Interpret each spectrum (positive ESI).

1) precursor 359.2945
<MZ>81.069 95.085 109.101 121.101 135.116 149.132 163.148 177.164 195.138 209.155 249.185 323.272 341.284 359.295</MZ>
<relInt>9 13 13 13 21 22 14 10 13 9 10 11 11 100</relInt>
<ann>"C6H9+" "C7H11+" "C8H13+" "C9H13+" "C10H15+" "C11H17+" "C12H19+" "C13H21+" "C12H19O2+" "" "" "C24H35+ (loss of 2 H2O)" "C24H37O+ (loss of H2O)" "C24H39O2+ precursor"</ann>
Composition C24H39O2+; not identified further. Class: Steroids and steroid derivatives. May be an in-source fragment. RT 6.2 min.

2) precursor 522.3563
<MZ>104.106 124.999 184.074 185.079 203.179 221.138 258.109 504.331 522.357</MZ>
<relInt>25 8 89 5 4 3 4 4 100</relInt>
<ann>"C5H14NO+" "C2H6O4P+" "C5H15NO4P+" "" "C15H23+" "" "C8H21NO6P+" "" "C26H53NO7P+ precursor"</ann>
Level 3: LPC 18:1 | C26H52NO7P | [M+H]+. RT 6.0 min.

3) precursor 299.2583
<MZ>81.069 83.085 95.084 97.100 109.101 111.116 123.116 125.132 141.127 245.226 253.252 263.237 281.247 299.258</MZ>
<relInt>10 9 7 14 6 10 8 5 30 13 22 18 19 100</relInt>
<ann>"" "C6H11+" "" "C7H13+" "C8H13+" "C8H15+" "C9H15+" "C9H17+" "C9H17O+" "C18H29+ (loss of 3 H2O)" "C17H33O+ (loss of CH2O2)" "C18H31O+ (loss of 2 H2O)" "C18H33O2+ (loss of H2O)" "C18H35O3+ precursor"</ann>
Composition C18H35O3+; not identified further. RT 6.6 min.

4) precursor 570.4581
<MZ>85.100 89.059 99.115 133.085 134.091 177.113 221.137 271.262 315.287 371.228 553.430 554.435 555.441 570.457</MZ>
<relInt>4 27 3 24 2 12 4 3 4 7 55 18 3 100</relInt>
<ann>"" "C4H9O2+" "" "C6H13O3+" "" "" "C10H21O5+" "C17H35O2+" "" "" "C29H61O9+ (loss of NH3)" "" "" "C29H64NO9+ precursor"</ann>
Likely formula C29H60O9 ([M+NH4]+, ion C29H64NO9+). Class: Organooxygen compounds. RT 6.9 min.
Candidates for C29H60O9 [M+NH4]+, with the chance of each: CCCCCCCCCCCCCOCCOCCOCCOCCOCCOCCOCCOCCO 0.33; CC(C)CCCCCCCCCCOCCOCCOCCOCCOCCOCCOCCOCCO 0.07; other 0.60

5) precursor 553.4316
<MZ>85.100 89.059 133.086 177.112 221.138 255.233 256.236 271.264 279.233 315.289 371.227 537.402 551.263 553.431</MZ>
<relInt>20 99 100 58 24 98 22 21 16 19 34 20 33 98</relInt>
<ann>"C6H13+" "C4H9O2+" "C6H13O3+" "C8H17O4+" "C10H21O5+" "" "" "" "" "C19H39O3+" "C16H35O9+" "" "" "C29H61O9+ precursor"</ann>
Likely formula C29H60O9 ([M+H]+, ion C29H61O9+). RT 6.9 min.
Candidates for C29H60O9 [M+H]+, with the chance of each: CCCCCCCCCCCCCOCCOCCOCCOCCOCCOCCOCCOCCO 0.23; other 0.77

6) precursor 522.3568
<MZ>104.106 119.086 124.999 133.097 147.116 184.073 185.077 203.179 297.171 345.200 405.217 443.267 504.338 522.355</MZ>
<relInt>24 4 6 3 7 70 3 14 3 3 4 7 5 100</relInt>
<ann>"" "C9H11+" "C2H6O4P+" "" "C11H15+" "C5H15NO4P+" "" "C15H23+" "" "" "" "" "" "C26H53NO7P+ precursor"</ann>
Level 3: LPC 18:1 | C26H52NO7P | [M+H]+. RT 6.0 min.

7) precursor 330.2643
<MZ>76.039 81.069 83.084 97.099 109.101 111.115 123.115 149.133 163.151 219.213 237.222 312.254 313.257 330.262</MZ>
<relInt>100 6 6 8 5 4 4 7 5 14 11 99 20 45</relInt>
<ann>"C2H6NO2+" "C6H9+" "C6H11+" "" "C8H13+" "" "" "" "" "" "" "" "" "C18H36NO4+ precursor"</ann>
3-hydroxyhexadecanoyl glycine, C18H35NO4, [M+H]+, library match (level 2). SMILES C(CCCC)CCCCCCCCC(O)CC(=O)NCC(=O)O The spectrum does not place double bonds or branches. RT 6.0 min.

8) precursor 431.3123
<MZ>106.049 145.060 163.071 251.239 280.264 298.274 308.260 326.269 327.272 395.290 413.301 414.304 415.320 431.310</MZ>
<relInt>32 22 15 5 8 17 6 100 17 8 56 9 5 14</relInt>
<ann>"C3H8NO3+" "C5H9N2O3+" "C5H11N2O4+" "" "C18H34NO+" "C18H36NO2+" "" "C19H36NO3+" "" "C22H39N2O4+ (loss of 2 H2O)" "C22H41N2O5+ (loss of H2O)" "" "" "C22H43N2O6+ precursor"</ann>
Likely formula C22H42N2O6 ([M+H]+, ion C22H43N2O6+). Class: Carboxylic acids and derivatives. RT 5.9 min.
Candidates for C22H42N2O6 [M+H]+, with the chance of each: N-3-hydroxy-13-methyl-hexadecanoyl glycyl-serine, CC(C)CCCCCCCCCCCC(O)CC(=O)NCC(=O)NC(CO)C(=O)O 0.46; CCCCCCCCCCCCCCC(O)CC(=O)NCC(=O)NC(CO)C(=O)O (in silico) 0.04; other 0.50

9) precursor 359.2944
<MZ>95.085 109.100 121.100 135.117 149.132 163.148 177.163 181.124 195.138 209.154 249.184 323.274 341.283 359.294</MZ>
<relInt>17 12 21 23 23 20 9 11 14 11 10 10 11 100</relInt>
<ann>"C7H11+" "C8H13+" "C9H13+" "C10H15+" "C11H17+" "C12H19+" "C13H21+" "" "C12H19O2+" "C13H21O2+" "C16H25O2+" "" "C24H37O+ (loss of H2O)" "C24H39O2+ precursor"</ann>
Composition C24H39O2+; not identified further. May be an in-source fragment. RT 6.3 min.

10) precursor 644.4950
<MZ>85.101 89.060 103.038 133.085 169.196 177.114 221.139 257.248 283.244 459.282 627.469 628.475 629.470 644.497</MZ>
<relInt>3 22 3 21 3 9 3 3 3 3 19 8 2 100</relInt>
<ann>"C6H13+" "C4H9O2+" "C4H7O3+" "C6H13O3+" "" "C11H15NO+•" "" "C16H33O2+" "" "" "C32H67O11+ (loss of NH3)" "" "" "C32H70NO11+ precursor"</ann>
Composition C32H70NO11+; not identified further. RT 6.6 min.

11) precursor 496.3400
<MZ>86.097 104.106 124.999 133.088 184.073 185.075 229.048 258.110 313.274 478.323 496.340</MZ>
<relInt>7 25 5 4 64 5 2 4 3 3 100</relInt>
<ann>"C5H12N+" "C5H14NO+" "C2H6O4P+" "" "C5H15NO4P+" "" "" "C8H21NO6P+" "C19H37O3+" "" "C24H51NO7P+ precursor"</ann>
LPC 16:0, C24H50NO7P, [M+H]+; lysophosphatidylcholine by its class-specific fragments. RT 5.9 min.

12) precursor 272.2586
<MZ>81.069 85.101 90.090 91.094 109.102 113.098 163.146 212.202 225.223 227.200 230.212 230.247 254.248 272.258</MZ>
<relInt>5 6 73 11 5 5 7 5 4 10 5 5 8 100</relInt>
<ann>"C6H9+" "C6H13+" "C4H12NO+" "" "C8H13+" "" "" "" "" "C14H27O2+ (loss of C2H7N)" "" "C14H32NO+ (loss of C2H2O)" "" "C16H34NO2+ precursor"</ann>
Likely formula C16H33NO2 ([M+H]+, ion C16H34NO2+). RT 6.0 min.

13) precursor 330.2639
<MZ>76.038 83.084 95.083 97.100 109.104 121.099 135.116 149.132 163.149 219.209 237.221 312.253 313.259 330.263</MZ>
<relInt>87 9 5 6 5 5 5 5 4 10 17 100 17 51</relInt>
<ann>"" "" "" "C7H13+" "" "" "C10H15+" "C11H17+" "" "" "C16H29O+ (loss of C2H7NO3)" "C18H34NO3+ (loss of H2O)" "" "C18H36NO4+ precursor"</ann>
Level 2: 3-hydroxyhexadecanoyl glycine | C18H35NO4 | [M+H]+ | CCCCCCCCCCCCCC(O)CC(=O)NCC(=O)O Chain isomers are possible. RT 6.0 min.

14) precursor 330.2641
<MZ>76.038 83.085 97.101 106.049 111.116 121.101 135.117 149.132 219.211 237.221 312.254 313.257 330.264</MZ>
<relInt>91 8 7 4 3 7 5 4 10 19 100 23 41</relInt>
<ann>"C2H6NO2+" "C6H11+" "C7H13+" "" "C8H15+" "C9H13+" "C10H15+" "C11H17+" "C16H27+" "C16H29O+ (loss of C2H7NO3)" "C18H34NO3+ (loss of H2O)" "" "C18H36NO4+ precursor"</ann>
Neutral formula C18H35NO4 ([M+H]+); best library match 3-hydroxyhexadecanoyl glycine, SMILES CCCCCCCCCCCCCC(O)CC(=O)NCC(=O)O. Chain, branch and double-bond positions are not determined. RT 6.0 min.

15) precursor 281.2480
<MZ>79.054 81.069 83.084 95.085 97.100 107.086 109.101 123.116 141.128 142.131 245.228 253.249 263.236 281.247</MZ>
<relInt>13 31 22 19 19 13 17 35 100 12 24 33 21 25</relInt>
<ann>"C6H7+" "C6H9+" "" "C7H11+" "C7H13+" "C8H11+" "C8H13+" "C9H15+" "C9H17O+" "" "" "" "C18H31O+ (loss of H2O)" "C18H33O2+ precursor"</ann>
Composition C18H33O2+; not identified further. RT 6.6 min.

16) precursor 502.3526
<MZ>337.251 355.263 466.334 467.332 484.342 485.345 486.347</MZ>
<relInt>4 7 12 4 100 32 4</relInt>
<ann>"" "C24H35O2+" "" "" "C30H46NO4+ (loss of H2O)" "" ""</ann>
Composition C30H48NO5+; not identified further. RT 6.7 min.

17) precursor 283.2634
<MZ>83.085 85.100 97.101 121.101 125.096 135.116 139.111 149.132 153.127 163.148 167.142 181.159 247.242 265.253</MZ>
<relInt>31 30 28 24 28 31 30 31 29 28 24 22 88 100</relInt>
<ann>"C6H11+" "C6H13+" "C7H13+" "C9H13+" "C8H13O+" "C10H15+" "C9H15O+" "C11H17+" "C10H17O+" "" "C11H19O+" "C12H21O+" "C18H31+ (loss of 2 H2O)" "C18H33O+ (loss of H2O)"</ann>
Composition C18H35O2+; not identified further. RT 6.4 min.

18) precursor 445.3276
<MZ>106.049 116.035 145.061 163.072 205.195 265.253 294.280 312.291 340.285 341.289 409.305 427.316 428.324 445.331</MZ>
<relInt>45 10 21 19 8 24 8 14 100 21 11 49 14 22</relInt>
<ann>"C3H8NO3+" "C4H6NO3+" "C5H9N2O3+" "C5H11N2O4+" "C15H25+" "" "" "" "C20H38NO3+" "" "C23H41N2O4+ (loss of 2 H2O)" "C23H43N2O5+ (loss of H2O)" "" "C23H45N2O6+ precursor"</ann>
Likely formula C23H44N2O6 ([M+H]+, ion C23H45N2O6+). RT 6.2 min.
Candidates for C23H44N2O6 [M+H]+, with the chance of each: CCCCCCCCCCCCCCCC(O)CC(=O)NCC(=O)NC(CO)C(=O)O (in silico) 0.14; other 0.86

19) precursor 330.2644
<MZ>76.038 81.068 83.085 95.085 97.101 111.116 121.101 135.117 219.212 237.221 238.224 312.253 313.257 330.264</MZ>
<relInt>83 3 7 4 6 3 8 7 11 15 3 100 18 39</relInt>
<ann>"C2H6NO2+" "" "C6H11+" "C7H11+" "C7H13+" "C8H15+" "C9H13+" "C10H15+" "" "C16H29O+ (loss of C2H7NO3)" "" "C18H34NO3+ (loss of H2O)" "" "C18H36NO4+ precursor"</ann>
Putatively 3-hydroxyhexadecanoyl glycine (C18H35NO4, [M+H]+): C(CCCCCCCCCC)CCC(O)CC(=O)NCC(=O)O Branching and double-bond position are not determined by this spectrum. RT 6.0 min.

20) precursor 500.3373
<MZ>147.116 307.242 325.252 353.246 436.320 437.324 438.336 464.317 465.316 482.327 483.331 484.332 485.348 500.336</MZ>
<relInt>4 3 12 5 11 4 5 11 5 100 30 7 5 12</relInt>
<ann>"C11H15+" "" "C23H33O+" "C24H33O2+" "C29H42NO2+ (loss of CH2O2 + H2O)" "" "C29H44NO2+ (loss of CH2O3)" "" "" "C30H44NO4+ (loss of H2O)" "" "" "" "C30H46NO5+ precursor"</ann>
Composition C30H46NO5+; not identified further. RT 6.5 min.

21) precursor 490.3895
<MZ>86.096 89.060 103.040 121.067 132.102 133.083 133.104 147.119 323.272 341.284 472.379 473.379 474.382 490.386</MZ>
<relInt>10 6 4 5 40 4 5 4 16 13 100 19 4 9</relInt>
<ann>"C5H12N+" "" "" "" "C6H14NO2+" "" "" "" "" "C24H37O+" "C30H50NO3+ (loss of H2O)" "" "" "C30H52NO4+ precursor"</ann>
Likely formula C30H51NO4 ([M+H]+, ion C30H52NO4+). Class: Steroids and steroid derivatives. RT 6.3 min.
Candidates for C30H51NO4 [M+H]+, with the chance of each: leucinolithocholic acid, CC(C)CC(NC(=O)CCC(C)C1CCC2C3CCC4CC(O)CCC4(C)C3CCC12C)C(=O)O 0.06; isoleucinolithocholic acid, CCC(C)C(NC(=O)CCC(C)C1CCC2C3CCC4CC(O)CCC4(C)C3CCC12C)C(=O)O 0.04; other 0.90

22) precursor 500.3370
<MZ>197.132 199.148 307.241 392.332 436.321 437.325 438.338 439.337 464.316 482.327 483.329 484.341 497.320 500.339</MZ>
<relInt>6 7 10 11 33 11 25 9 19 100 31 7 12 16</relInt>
<ann>"C15H17+" "C15H19+" "C23H31+" "" "C29H42NO2+ (loss of CH2O2 + H2O)" "" "" "" "C30H42NO3+ (loss of 2 H2O)" "C30H44NO4+ (loss of H2O)" "" "" "" "C30H46NO5+ precursor"</ann>
Composition C30H46NO5+; not identified further. RT 6.7 min.

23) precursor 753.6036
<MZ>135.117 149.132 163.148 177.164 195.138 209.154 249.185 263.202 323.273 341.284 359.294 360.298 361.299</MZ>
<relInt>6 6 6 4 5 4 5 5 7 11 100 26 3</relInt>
<ann>"C10H15+" "C11H17+" "C12H19+" "" "C12H19O2+" "C13H21O2+" "C16H25O2+" "" "C24H35+" "C24H37O+" "C24H39O2+" "" ""</ann>
Composition C48H81O6+; not identified further. RT 6.3 min.

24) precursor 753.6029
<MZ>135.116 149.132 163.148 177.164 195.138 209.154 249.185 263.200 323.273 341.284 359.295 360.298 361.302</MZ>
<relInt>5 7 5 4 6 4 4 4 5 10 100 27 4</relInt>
<ann>"C10H15+" "C11H17+" "C12H19+" "" "C12H19O2+" "" "C16H25O2+" "" "C24H35+" "C24H37O+" "C24H39O2+" "" ""</ann>
Composition C48H81O6+; not identified further. RT 6.3 min.

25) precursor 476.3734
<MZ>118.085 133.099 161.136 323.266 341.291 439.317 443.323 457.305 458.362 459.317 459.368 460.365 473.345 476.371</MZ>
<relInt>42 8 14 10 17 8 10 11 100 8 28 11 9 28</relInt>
<ann>"C5H12NO2+" "" "" "" "" "" "" "" "C29H48NO3+ (loss of H2O)" "" "" "" "" "C29H50NO4+ precursor"</ann>
Composition C29H50NO4+; not identified further. RT 6.1 min.

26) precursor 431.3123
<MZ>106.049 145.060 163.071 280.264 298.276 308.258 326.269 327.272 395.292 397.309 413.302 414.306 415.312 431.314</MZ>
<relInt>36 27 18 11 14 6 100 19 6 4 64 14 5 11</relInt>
<ann>"C3H8NO3+" "C5H9N2O3+" "C5H11N2O4+" "C18H34NO+" "" "C19H34NO2+" "C19H36NO3+" "" "" "" "" "" "" "C22H43N2O6+ precursor"</ann>
Likely formula C22H42N2O6 ([M+H]+, ion C22H43N2O6+). RT 5.9 min.
Candidates for C22H42N2O6 [M+H]+, with the chance of each: N-3-hydroxy-13-methyl-hexadecanoyl glycyl-serine, CC(C)CCCCCCCCCCCC(O)CC(=O)NCC(=O)NC(CO)C(=O)O 0.46; CCCCCCCCCCCCCCC(O)CC(=O)NCC(=O)NC(CO)C(=O)O (in silico) 0.04; other 0.50

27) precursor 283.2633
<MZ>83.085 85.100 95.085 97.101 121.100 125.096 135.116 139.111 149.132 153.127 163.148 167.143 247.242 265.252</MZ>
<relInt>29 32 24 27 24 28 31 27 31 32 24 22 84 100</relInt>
<ann>"C6H11+" "C6H13+" "C7H11+" "C7H13+" "C9H13+" "C8H13O+" "C10H15+" "C9H15O+" "C11H17+" "C10H17O+" "" "C11H19O+" "C18H31+ (loss of 2 H2O)" "C18H33O+ (loss of H2O)"</ann>
Composition C18H35O2+; not identified further. RT 6.4 min.

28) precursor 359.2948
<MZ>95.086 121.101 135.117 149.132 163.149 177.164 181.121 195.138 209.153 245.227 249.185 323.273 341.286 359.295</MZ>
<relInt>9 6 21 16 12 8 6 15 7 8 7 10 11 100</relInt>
<ann>"C7H11+" "C9H13+" "C10H15+" "C11H17+" "C12H19+" "C13H21+" "C11H17O2+" "C12H19O2+" "C13H21O2+" "C18H29+" "C16H25O2+" "C24H35+ (loss of 2 H2O)" "" "C24H39O2+ precursor"</ann>
Composition C24H39O2+; not identified further. Class: Steroids and steroid derivatives. May be an in-source fragment. RT 6.3 min.

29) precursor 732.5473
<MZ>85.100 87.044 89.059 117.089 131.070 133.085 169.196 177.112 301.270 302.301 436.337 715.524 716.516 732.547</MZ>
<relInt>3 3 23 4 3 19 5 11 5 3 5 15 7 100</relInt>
<ann>"" "C4H7O2+" "C4H9O2+" "" "C6H11O3+" "C6H13O3+" "" "C8H17O4+" "" "" "" "" "C35H74NO13+ (loss of CH4)" "C36H78NO13+ precursor"</ann>
Composition C36H78NO13+; not identified further. RT 6.5 min.

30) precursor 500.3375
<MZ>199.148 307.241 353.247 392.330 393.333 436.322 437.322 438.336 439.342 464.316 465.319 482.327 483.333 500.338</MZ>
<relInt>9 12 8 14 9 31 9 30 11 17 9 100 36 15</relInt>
<ann>"C15H19+" "C23H31+" "C24H33O2+" "C28H42N+" "" "" "" "C29H44NO2+ (loss of CH2O3)" "C29H45NO2+•" "C30H42NO3+ (loss of 2 H2O)" "" "C30H44NO4+ (loss of H2O)" "" "C30H46NO5+ precursor"</ann>
Composition C30H46NO5+; not identified further. RT 6.7 min.

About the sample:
Species: Homo sapiens
Acquired on: maXis
Study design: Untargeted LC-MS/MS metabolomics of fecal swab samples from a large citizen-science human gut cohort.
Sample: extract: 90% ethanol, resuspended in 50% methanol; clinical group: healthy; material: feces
Project: AmericanGut3K dataset
